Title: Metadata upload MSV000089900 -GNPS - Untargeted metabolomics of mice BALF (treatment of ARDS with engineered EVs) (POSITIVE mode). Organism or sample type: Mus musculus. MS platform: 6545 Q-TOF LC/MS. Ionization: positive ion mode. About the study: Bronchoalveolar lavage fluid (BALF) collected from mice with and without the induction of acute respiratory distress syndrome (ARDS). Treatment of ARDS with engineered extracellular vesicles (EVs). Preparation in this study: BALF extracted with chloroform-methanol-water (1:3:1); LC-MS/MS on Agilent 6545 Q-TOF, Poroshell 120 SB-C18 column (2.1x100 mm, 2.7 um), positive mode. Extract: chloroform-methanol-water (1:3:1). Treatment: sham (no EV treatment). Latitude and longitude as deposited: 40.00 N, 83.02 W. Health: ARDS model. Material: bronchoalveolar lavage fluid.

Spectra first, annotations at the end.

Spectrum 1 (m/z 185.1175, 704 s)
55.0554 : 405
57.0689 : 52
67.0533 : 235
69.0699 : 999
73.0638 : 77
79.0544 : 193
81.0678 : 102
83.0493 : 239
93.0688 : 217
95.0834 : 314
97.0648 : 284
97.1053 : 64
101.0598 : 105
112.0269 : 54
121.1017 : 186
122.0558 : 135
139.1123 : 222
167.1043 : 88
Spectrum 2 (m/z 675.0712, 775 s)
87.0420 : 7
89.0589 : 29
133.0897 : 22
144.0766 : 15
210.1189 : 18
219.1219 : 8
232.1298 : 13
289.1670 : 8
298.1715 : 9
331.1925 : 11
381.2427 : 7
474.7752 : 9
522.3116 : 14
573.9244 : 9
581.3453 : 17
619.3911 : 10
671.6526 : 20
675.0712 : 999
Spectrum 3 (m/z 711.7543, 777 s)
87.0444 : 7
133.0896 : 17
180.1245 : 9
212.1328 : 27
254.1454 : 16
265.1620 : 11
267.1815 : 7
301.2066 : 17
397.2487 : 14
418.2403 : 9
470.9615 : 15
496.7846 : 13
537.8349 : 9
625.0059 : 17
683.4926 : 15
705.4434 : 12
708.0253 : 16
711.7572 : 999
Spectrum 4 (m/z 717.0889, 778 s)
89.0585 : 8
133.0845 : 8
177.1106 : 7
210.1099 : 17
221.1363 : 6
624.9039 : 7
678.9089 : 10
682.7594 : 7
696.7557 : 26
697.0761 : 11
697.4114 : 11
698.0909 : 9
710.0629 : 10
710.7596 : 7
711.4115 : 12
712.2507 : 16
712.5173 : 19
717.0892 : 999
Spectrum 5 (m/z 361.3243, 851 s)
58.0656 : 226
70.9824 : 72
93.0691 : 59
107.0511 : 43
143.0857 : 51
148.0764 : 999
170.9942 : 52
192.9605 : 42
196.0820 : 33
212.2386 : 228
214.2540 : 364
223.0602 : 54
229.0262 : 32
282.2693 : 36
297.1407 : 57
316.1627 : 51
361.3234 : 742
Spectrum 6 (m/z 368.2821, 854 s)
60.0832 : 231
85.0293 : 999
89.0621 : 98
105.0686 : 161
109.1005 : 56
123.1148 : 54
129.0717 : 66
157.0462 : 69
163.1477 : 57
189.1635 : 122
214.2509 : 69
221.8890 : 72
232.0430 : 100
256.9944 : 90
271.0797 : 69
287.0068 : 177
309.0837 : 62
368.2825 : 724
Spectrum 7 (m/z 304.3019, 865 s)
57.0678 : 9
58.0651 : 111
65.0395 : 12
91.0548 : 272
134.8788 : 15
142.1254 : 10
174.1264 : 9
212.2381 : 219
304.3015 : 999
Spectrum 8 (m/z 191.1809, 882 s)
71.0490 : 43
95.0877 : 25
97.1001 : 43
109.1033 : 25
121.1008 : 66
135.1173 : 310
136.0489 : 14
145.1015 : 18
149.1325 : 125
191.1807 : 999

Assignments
1 (185.1175): Ion formula C10H17O3+; adduct and structure open.
Possible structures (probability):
  Sebacic acid, O=C(O)CCCCCCCCC(=O)O as [M+H-H2O]+ (0.13)
  3-pentyloxane-2,6-dione, CCCCCC1CCC(=O)OC1=O as [M+H]+ (0.03)
  other (0.84)
Peak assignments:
  139.1123: C9H15O+ (CH2O2 lost)
  121.1017: C9H13+ (CH2O2 + H2O lost)
  101.0598: C5H9O2+ (C5H8O lost)
  97.0648: C6H9O+ (C4H8O2 lost)
  83.0493: C5H7O+
  79.0544: C6H7+
  69.0699: C5H9+
  55.0554: C4H7+
2 (675.0712): No confident match or formula.
3 (711.7543): Unknown.
4 (717.0889): No annotation.
5 (361.3243): Ion formula C23H41N2O+; adduct and structure open.
Peak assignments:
  361.3234: precursor
  214.2540: C14H32N+
  212.2386: C14H30N+
  148.0764: C9H10NO+
  143.0857: C11H11+
  58.0656: C3H8N+
6 (368.2821): Ion formula C21H38NO4+; adduct and structure open. Likely class: Fatty Acyls.
Peak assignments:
  368.2825: precursor
  189.1635: C14H21+
  163.1477: C12H19+
  109.1005: C8H13+
  85.0293: C4H5O2+
7 (304.3019): Ion formula C21H38N+; adduct and structure open. Likely class: Benzene and substituted derivatives.
Peak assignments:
  304.3015: precursor
  212.2381: C14H30N+ (C7H8 lost)
  91.0548: C7H7+
  65.0395: C5H5+
  58.0651: C3H8N+
8 (191.1809): Ion formula C14H23+; adduct and structure open.
Peak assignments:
  191.1807: precursor
  149.1325: C11H17+ (C3H6 lost)
  135.1173: C10H15+ (C4H8 lost)
  121.1008: C9H13+ (C5H10 lost)
